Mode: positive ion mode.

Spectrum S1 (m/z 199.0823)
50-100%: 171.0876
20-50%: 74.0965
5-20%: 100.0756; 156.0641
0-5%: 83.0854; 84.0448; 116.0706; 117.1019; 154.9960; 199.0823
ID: Likely formula C7H10N4O3 ([M+H]+, ion C7H11N4O3+). Class: Diazines. (p = 1.00). Observed at 4.4 min.
Fragment ions: 100.0756 = C5H10NO+ loss of C2HN3O2; 171.0876 = C6H11N4O2+ loss of CO; 199.0823 = C7H11N4O3+ (precursor)
Candidates for C7H10N4O3 [M+H]+, with the chance of each: 6-Amino-5-(N-methylformylamino)-1-methyluracil, CN(C=O)c1c(N)n(C)c(=O)[nH]c1=O, p=0.23; not listed, p=0.77

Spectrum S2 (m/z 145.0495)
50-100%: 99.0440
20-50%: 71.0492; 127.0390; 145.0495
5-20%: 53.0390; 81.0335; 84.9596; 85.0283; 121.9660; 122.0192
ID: The ion is C6H9O4+. (p = 1.00). Observed at 4.3 min.
Fragment ions: 53.0390 = C4H5+ loss of C2H4O4; 71.0492 = C4H7O+ loss of C2H2O3; 81.0335 = C5H5O+ loss of CH2O2 + H2O; 85.0283 = C4H5O2+ loss of C2H4O2; 99.0440 = C5H7O2+ loss of CH2O2; 127.0390 = C6H7O3+ loss of H2O; 145.0495 = C6H9O4+ (precursor)

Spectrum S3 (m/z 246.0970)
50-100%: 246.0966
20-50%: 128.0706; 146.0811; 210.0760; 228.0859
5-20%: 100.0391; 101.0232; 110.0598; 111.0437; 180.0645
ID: The ion is C10H16NO6+. (p = 1.00). Observed at 4.1 min.
Fragment ions: 100.0391 = C4H6NO2+; 101.0232 = C4H5O3+; 110.0598 = C6H8NO+; 111.0437 = C6H7O2+; 128.0706 = C6H10NO2+; 146.0811 = C6H12NO3+; 210.0760 = C10H12NO4+ loss of 2 H2O; 228.0859 = C10H14NO5+ loss of H2O; 246.0966 = C10H16NO6+ (precursor)

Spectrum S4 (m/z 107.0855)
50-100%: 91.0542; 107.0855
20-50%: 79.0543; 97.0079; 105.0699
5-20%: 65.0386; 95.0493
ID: The ion is C8H11+. (p = 1.00). Observed at 4.2 min.
Fragment ions: 65.0386 = C5H5+ loss of C3H6; 79.0543 = C6H7+ loss of C2H4; 91.0542 = C7H7+ loss of CH4; 107.0855 = C8H11+ (precursor)
Candidates for C8H12O [M+H-H2O]+, with the chance of each: 2,5-dimethylcyclohexa-2,4-dien-1-ol, CC1=CC=C(C)C(O)C1, p=0.07; 1,5-dimethylcyclohexa-2,4-dien-1-ol, CC1=CC=CC(C)(O)C1, p=0.06; 1,4-dimethylcyclohexa-2,4-dien-1-ol, CC1=CCC(C)(O)C=C1, p=0.05; not listed, p=0.82

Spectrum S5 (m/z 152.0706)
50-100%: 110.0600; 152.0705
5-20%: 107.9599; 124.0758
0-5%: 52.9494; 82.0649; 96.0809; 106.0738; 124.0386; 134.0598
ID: The ion is C8H10NO2+. (p = 1.00). Observed at 4.2 min.
Fragment ions: 82.0649 = C5H8N+ loss of C3H2O2; 96.0809 = C6H10N+ loss of C2O2; 110.0600 = C6H8NO+ loss of C2H2O; 124.0758 = C7H10NO+ loss of CO; 134.0598 = C8H8NO+ loss of H2O; 152.0705 = C8H10NO2+ (precursor)

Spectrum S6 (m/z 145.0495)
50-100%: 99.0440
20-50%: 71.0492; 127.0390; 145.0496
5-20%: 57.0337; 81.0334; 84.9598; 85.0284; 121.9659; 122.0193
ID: The ion is C6H9O4+. (p = 1.00). Observed at 4.4 min.
Fragment ions: 57.0337 = C3H5O+ loss of C3H4O3; 71.0492 = C4H7O+ loss of C2H2O3; 81.0334 = C5H5O+ loss of CH2O2 + H2O; 85.0284 = C4H5O2+ loss of C2H4O2; 99.0440 = C5H7O2+ loss of CH2O2; 127.0390 = C6H7O3+ loss of H2O; 145.0496 = C6H9O4+ (precursor)

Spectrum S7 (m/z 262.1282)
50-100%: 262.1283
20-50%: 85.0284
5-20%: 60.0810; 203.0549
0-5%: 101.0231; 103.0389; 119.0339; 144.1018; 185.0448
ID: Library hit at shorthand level: CAR 4:1;O2 | C11H19NO6 | [M+H]+. Observed at 4.4 min.
Fragment ions: 60.0810 = C3H10N+; 85.0284 = C4H5O2+; 101.0231 = C4H5O3+; 103.0389 = C4H7O3+; 144.1018 = C7H14NO2+; 185.0448 = C8H9O5+ loss of C3H11NO; 203.0549 = C8H11O6+ loss of C3H9N; 262.1283 = C11H20NO6+ (precursor)

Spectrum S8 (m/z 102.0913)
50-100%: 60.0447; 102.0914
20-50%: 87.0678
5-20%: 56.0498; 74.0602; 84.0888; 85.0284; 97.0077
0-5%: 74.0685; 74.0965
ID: The ion is C5H12NO+. (p = 1.00). Observed at 4.4 min.
Fragment ions: 56.0498 = C3H6N+ loss of C2H6O; 60.0447 = C2H6NO+ loss of C3H6; 74.0602 = C3H8NO+ loss of C2H4; 102.0914 = C5H12NO+ (precursor)

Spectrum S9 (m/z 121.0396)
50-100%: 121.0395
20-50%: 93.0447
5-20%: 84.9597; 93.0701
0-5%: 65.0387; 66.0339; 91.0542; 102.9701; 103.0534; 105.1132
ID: The ion is C6H5N2O+. (p = 1.00). Observed at 4.1 min.
Fragment ions: 65.0387 = C5H5+ loss of CN2O; 66.0339 = C4H4N+ loss of C2HNO; 93.0447 = C5H5N2+ loss of CO; 121.0395 = C6H5N2O+ (precursor)
Candidates for C6H6N2O2 [M+H-H2O]+, with the chance of each: Urocanic acid, O=C(O)C=Cc1cnc[nH]1, p=0.30; not listed, p=0.70

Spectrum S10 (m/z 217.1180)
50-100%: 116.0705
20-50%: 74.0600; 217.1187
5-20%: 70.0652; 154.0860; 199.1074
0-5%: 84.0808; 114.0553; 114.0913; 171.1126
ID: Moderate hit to H-thr-pro-oh, CC(O)C(N)C(=O)N1CCCC1C(=O)O; C9H16N2O4 as [M+H]+. The formula is firmer than the structure. Observed at 4.3 min.
Fragment ions: 70.0652 = C4H8N+; 74.0600 = C3H8NO+; 84.0808 = C5H10N+; 114.0553 = C5H8NO2+; 114.0913 = C6H12NO+; 116.0705 = C5H10NO2+; 154.0860 = C8H12NO2+ loss of CH5NO2; 171.1126 = C8H15N2O2+ loss of CH2O2; 199.1074 = C9H15N2O3+ loss of H2O; 217.1187 = C9H17N2O4+ (precursor)

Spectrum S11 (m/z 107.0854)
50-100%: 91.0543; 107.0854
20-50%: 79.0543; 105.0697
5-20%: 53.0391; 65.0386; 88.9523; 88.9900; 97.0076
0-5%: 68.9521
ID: The ion is C8H11+. (p = 1.00). Observed at 4.4 min.
Fragment ions: 53.0391 = C4H5+ loss of C4H6; 65.0386 = C5H5+ loss of C3H6; 79.0543 = C6H7+ loss of C2H4; 91.0543 = C7H7+ loss of CH4; 107.0854 = C8H11+ (precursor)
Candidates for C8H12O [M+H-H2O]+, with the chance of each: 2,5-dimethylcyclohexa-2,4-dien-1-ol, CC1=CC=C(C)C(O)C1, p=0.07; 1,5-dimethylcyclohexa-2,4-dien-1-ol, CC1=CC=CC(C)(O)C1, p=0.06; 1,4-dimethylcyclohexa-2,4-dien-1-ol, CC1=CCC(C)(O)C=C1, p=0.05; not listed, p=0.82

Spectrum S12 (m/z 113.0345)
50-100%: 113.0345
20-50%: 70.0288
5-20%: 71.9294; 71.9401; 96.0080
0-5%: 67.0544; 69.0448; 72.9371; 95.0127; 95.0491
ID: Likely formula C4H4N2O2 ([M+H]+, ion C4H5N2O2+). (p = 0.98). Observed at 4.4 min.
Fragment ions: 69.0448 = C3H5N2+ loss of CO2; 70.0288 = C3H4NO+ loss of HNCO; 96.0080 = C4H2NO2+ loss of NH3; 113.0345 = C4H5N2O2+ (precursor)
Candidates for C4H4N2O2 [M+H]+, with the chance of each: Uracil, O=c1cc[nH]c(=O)[nH]1, p=0.49; not listed, p=0.51

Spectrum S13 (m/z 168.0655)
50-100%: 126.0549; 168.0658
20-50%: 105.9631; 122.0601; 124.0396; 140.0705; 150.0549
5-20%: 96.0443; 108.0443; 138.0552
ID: The ion is C8H10NO3+. (p = 1.00). Observed at 4.2 min.
Fragment ions: 96.0443 = C5H6NO+ loss of C3H4O2; 108.0443 = C6H6NO+ loss of C2H4O2; 122.0601 = C7H8NO+ loss of CH2O2; 124.0396 = C6H6NO2+ loss of C2H4O; 126.0549 = C6H8NO2+ loss of C2H2O; 138.0552 = C7H8NO2+ loss of CH2O; 140.0705 = C7H10NO2+ loss of CO; 150.0549 = C8H8NO2+ loss of H2O; 168.0658 = C8H10NO3+ (precursor)

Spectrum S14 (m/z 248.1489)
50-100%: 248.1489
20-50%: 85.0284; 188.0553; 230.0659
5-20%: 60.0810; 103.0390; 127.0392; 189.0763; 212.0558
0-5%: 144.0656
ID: [M+H]+ of CAR 4:0;O, C11H21NO5 (rule-based lipid annotation). Observed at 4.2 min.
Fragment ions: 60.0810 = C3H10N+; 85.0284 = C4H5O2+; 103.0390 = C4H7O3+; 127.0392 = C6H7O3+; 144.0656 = C6H10NO3+; 189.0763 = C8H13O5+ loss of C3H9N; 248.1489 = C11H22NO5+ (precursor)

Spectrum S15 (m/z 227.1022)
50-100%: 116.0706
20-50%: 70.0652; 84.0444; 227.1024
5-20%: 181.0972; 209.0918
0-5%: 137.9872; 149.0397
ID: [M+H]+ of PyroGlu-Pro (C10H14N2O4); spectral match. O=C1CCC(C(=O)N2CCCC2C(=O)O)N1. Observed at 4.3 min.
Fragment ions: 70.0652 = C4H8N+ pyrrolinium (proline/pyrrolidine immonium); 84.0444 = C4H6NO+; 116.0706 = C5H10NO2+; 181.0972 = C9H13N2O2+ loss of CH2O2; 209.0918 = C10H13N2O3+ loss of H2O; 227.1024 = C10H15N2O4+ (precursor)

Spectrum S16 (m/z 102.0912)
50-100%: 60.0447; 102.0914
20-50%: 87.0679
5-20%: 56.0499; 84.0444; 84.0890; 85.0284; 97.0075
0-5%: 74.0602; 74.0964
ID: The ion is C5H12NO+. (p = 1.00). Observed at 4.3 min.
Fragment ions: 56.0499 = C3H6N+ loss of C2H6O; 60.0447 = C2H6NO+ loss of C3H6; 74.0602 = C3H8NO+ loss of C2H4; 102.0914 = C5H12NO+ (precursor)

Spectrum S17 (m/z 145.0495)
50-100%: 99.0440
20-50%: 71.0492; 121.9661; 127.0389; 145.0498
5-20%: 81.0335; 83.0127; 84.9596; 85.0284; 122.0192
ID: The ion is C6H9O4+. (p = 1.00). Observed at 4.2 min.
Fragment ions: 71.0492 = C4H7O+ loss of C2H2O3; 81.0335 = C5H5O+ loss of CH2O2 + H2O; 83.0127 = C4H3O2+ loss of C2H6O2; 85.0284 = C4H5O2+ loss of C2H4O2; 99.0440 = C5H7O2+ loss of CH2O2; 127.0389 = C6H7O3+ loss of H2O; 145.0498 = C6H9O4+ (precursor)

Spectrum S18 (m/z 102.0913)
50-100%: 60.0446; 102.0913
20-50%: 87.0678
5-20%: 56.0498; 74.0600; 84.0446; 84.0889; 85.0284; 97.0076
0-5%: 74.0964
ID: The ion is C5H12NO+. (p = 1.00). Observed at 4.2 min.
Fragment ions: 56.0498 = C3H6N+ loss of C2H6O; 60.0446 = C2H6NO+ loss of C3H6; 74.0600 = C3H8NO+ loss of C2H4; 74.0964 = C4H12N+ loss of CO; 102.0913 = C5H12NO+ (precursor)

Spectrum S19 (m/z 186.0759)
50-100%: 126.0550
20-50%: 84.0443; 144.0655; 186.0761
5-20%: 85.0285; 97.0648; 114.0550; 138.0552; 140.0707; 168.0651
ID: The ion is C8H12NO4+. (p = 1.00). Observed at 4.4 min.
Fragment ions: 84.0443 = C4H6NO+; 85.0285 = C4H5O2+; 97.0648 = C6H9O+ loss of C2H3NO3; 114.0550 = C5H8NO2+ loss of C3H4O2; 126.0550 = C6H8NO2+ loss of C2H4O2; 138.0552 = C7H8NO2+ loss of CH4O2; 140.0707 = C7H10NO2+ loss of CH2O2; 144.0655 = C6H10NO3+ loss of C2H2O; 168.0651 = C8H10NO3+ loss of H2O; 186.0761 = C8H12NO4+ (precursor)

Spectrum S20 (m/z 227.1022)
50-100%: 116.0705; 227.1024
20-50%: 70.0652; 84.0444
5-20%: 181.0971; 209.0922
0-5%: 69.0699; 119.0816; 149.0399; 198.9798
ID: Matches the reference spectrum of PyroGlu-Pro. Formula C10H14N2O4, ion [M+H]+, structure O=C1CCC(C(=O)N2CCCC2C(=O)O)N1. Observed at 4.2 min.
Fragment ions: 70.0652 = C4H8N+ pyrrolinium (proline/pyrrolidine immonium); 84.0444 = C4H6NO+; 116.0705 = C5H10NO2+; 181.0971 = C9H13N2O2+ loss of CH2O2; 209.0922 = C10H13N2O3+ loss of H2O; 227.1024 = C10H15N2O4+ (precursor)

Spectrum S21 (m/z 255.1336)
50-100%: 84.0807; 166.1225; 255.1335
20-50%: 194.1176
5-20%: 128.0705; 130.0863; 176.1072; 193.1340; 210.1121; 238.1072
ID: Likely formula C12H18N2O4 ([M+H]+, ion C12H19N2O4+). (p = 0.84). Observed at 4.1 min.
Fragment ions: 84.0807 = C5H10N+; 128.0705 = C6H10NO2+; 130.0863 = C6H12NO2+; 166.1225 = C10H16NO+ loss of C2H3NO3; 176.1072 = C11H14NO+ loss of CH5NO3; 193.1340 = C11H17N2O+ loss of CH2O3; 194.1176 = C11H16NO2+ loss of CH3NO2; 210.1121 = C11H16NO3+ loss of CH3NO; 238.1072 = C12H16NO4+ loss of NH3; 255.1335 = C12H19N2O4+ (precursor)
Candidates for C12H18N2O4 [M+H]+, with the chance of each: Furosine, NC(CCCCNCC(=O)c1ccco1)C(=O)O, p=0.09; Pyridosine, Cc1cc(=O)c(O)cn1CCCCC(N)C(=O)O, p=0.05; not listed, p=0.86

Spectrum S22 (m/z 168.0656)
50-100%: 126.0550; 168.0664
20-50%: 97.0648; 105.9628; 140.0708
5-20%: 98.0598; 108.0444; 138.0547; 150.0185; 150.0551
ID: The ion is C8H10NO3+. (p = 1.00). Observed at 4.4 min.
Fragment ions: 97.0648 = C6H9O+ loss of C2HNO2; 98.0598 = C5H8NO+ loss of C3H2O2; 108.0444 = C6H6NO+ loss of C2H4O2; 126.0550 = C6H8NO2+ loss of C2H2O; 138.0547 = C7H8NO2+ loss of CH2O; 140.0708 = C7H10NO2+ loss of CO; 150.0551 = C8H8NO2+ loss of H2O; 168.0664 = C8H10NO3+ (precursor)

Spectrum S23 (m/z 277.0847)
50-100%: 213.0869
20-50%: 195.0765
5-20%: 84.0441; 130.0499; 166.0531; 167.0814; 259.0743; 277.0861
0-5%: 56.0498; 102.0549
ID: The ion is C10H17N2O5S+. Class: Carboxylic acids and derivatives. (p = 1.00). Observed at 4.2 min.
Fragment ions: 84.0441 = C4H6NO+; 130.0499 = C5H8NO3+; 166.0531 = C5H12NO3S+; 167.0814 = C8H11N2O2+; 195.0765 = C9H11N2O3+ loss of CH6O2S; 213.0869 = C9H13N2O4+ loss of CH4OS; 259.0743 = C10H15N2O4S+ loss of H2O; 277.0861 = C10H17N2O5S+ (precursor)

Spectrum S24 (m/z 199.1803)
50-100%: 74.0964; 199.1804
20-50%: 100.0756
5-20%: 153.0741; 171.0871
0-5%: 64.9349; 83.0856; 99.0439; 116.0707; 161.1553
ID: Likely formula C11H22N2O ([M+H]+, ion C11H23N2O+). (p = 0.93). Observed at 4.2 min.
Fragment ions: 74.0964 = C4H12N+; 83.0856 = C6H11+; 100.0756 = C5H10NO+ loss of C6H13N; 199.1804 = C11H23N2O+ (precursor)
Candidates for C11H22N2O [M+H]+, with the chance of each: 3-cyclohexyl-1,1-diethylurea, CCN(CC)C(=O)NC1CCCCC1, p=0.20; not listed, p=0.80

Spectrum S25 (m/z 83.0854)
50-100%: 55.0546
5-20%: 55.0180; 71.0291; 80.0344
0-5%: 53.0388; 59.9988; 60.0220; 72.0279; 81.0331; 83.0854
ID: The ion is C6H11+. (p = 1.00). Observed at 4.3 min.
Fragment ions: 55.0546 = C4H7+ loss of C2H4; 83.0854 = C6H11+ (precursor)
Candidates for C6H12O [M+H-H2O]+, with the chance of each: 3-Hexen-1-ol, CCC=CCCO, p=0.20; 1-hexen-3-ol, C=CC(O)CCC, p=0.08; Cyclohexanol, OC1CCCCC1, p=0.06; not listed, p=0.66

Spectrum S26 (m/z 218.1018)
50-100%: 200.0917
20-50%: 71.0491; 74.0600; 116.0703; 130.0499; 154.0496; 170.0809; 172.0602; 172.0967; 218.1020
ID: Likely formula C9H15NO5 ([M+H]+, ion C9H16NO5+). (p = 0.86). Observed at 4.3 min.
Fragment ions: 71.0491 = C4H7O+; 74.0600 = C3H8NO+; 116.0703 = C5H10NO2+; 130.0499 = C5H8NO3+ loss of C4H8O2; 154.0496 = C7H8NO3+ loss of C2H8O2; 170.0809 = C8H12NO3+ loss of CH4O2; 172.0602 = C7H10NO4+ loss of C2H6O; 172.0967 = C8H14NO3+ loss of CH2O2; 200.0917 = C9H14NO4+ loss of H2O; 218.1020 = C9H16NO5+ (precursor)

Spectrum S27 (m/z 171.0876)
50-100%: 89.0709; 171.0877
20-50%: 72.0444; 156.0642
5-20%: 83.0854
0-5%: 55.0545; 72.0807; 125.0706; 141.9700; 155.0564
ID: The ion is C6H11N4O2+. May be an in-source fragment. (p = 1.00). Observed at 4.4 min.
Fragment ions: 72.0444 = C3H6NO+ loss of C3H5N3O; 89.0709 = C3H9N2O+ loss of C3H2N2O; 156.0642 = C5H8N4O2+•; 171.0877 = C6H11N4O2+ (precursor)

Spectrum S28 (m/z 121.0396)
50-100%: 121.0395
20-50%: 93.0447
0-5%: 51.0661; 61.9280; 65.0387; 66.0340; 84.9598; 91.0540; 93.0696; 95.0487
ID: The ion is C6H5N2O+. (p = 1.00). Observed at 4.3 min.
Fragment ions: 65.0387 = C5H5+ loss of CN2O; 66.0340 = C4H4N+ loss of C2HNO; 93.0447 = C5H5N2+ loss of CO; 121.0395 = C6H5N2O+ (precursor)
Candidates for C6H6N2O2 [M+H-H2O]+, with the chance of each: Urocanic acid, O=C(O)C=Cc1cnc[nH]1, p=0.30; not listed, p=0.70

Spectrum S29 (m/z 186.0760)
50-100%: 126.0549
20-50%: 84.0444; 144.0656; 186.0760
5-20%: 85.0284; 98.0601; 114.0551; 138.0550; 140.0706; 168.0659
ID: The ion is C8H12NO4+. (p = 1.00). Observed at 4.3 min.
Fragment ions: 84.0444 = C4H6NO+; 85.0284 = C4H5O2+; 98.0601 = C5H8NO+ loss of C3H4O3; 114.0551 = C5H8NO2+ loss of C3H4O2; 126.0549 = C6H8NO2+ loss of C2H4O2; 138.0550 = C7H8NO2+ loss of CH4O2; 140.0706 = C7H10NO2+ loss of CH2O2; 144.0656 = C6H10NO3+ loss of C2H2O; 168.0659 = C8H10NO3+ loss of H2O; 186.0760 = C8H12NO4+ (precursor)

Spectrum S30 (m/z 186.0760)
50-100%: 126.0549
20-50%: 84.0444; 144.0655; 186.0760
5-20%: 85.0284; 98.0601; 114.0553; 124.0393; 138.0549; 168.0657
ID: The ion is C8H12NO4+. (p = 1.00). Observed at 4.2 min.
Fragment ions: 84.0444 = C4H6NO+; 85.0284 = C4H5O2+; 98.0601 = C5H8NO+ loss of C3H4O3; 114.0553 = C5H8NO2+ loss of C3H4O2; 124.0393 = C6H6NO2+ loss of C2H6O2; 126.0549 = C6H8NO2+ loss of C2H4O2; 138.0549 = C7H8NO2+ loss of CH4O2; 144.0655 = C6H10NO3+ loss of C2H2O; 168.0657 = C8H10NO3+ loss of H2O; 186.0760 = C8H12NO4+ (precursor)

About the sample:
Organism: Homo sapiens
Preparation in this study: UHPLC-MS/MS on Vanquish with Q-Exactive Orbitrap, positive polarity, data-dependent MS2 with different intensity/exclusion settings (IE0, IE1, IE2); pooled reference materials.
Material: meconium
Method: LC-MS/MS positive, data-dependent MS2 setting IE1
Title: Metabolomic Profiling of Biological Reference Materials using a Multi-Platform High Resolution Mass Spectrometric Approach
